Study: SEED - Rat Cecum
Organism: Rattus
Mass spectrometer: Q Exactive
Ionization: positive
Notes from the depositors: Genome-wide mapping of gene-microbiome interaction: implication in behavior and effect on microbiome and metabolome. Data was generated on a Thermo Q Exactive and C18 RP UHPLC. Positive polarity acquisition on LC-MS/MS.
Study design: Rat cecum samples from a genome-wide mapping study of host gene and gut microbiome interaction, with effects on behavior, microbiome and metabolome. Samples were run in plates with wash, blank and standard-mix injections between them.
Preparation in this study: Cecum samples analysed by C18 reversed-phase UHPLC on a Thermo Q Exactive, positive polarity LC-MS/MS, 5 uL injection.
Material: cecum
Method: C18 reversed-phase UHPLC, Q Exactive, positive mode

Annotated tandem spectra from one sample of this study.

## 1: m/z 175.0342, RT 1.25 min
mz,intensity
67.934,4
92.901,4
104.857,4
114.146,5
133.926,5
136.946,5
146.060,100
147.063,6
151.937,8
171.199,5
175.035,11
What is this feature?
Unknown.

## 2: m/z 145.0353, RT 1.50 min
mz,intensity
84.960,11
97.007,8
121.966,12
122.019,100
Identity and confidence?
No annotation.

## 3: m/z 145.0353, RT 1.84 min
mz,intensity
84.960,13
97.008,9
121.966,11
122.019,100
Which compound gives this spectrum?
No confident match or formula.

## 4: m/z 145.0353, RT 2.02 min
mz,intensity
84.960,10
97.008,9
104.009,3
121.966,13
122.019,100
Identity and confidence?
Not annotated.

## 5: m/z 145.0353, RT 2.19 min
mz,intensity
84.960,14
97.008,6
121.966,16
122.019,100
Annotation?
No annotation.

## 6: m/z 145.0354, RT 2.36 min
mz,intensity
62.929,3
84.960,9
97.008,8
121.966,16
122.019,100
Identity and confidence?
No confident match or formula.

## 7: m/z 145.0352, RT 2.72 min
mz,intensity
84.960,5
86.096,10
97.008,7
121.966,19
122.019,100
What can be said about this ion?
No annotation.

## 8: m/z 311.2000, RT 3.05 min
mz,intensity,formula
83.911,5,
87.993,6,
91.910,9,
169.102,8,C13H13+
181.023,7,
183.117,9,C14H15+
239.179,13,C18H23+ (loss of C3H4O2)
251.179,10,C19H23+ (loss of C2H4O2)
293.190,7,C21H25O+ (loss of H2O)
311.200,100,C21H27O2+ precursor
Identity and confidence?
Composition C21H27O2+; not identified further.
Chance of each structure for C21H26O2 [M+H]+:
COC1=CC2=CCC3C(=CCC4(C)C(=O)C5CC5C34)C2(C)CC1, p=11%
CC(=O)C1=CC=C2C3=CCC4CC(=O)CCC4(C)C3CCC12C, p=5%
not listed, p=84%
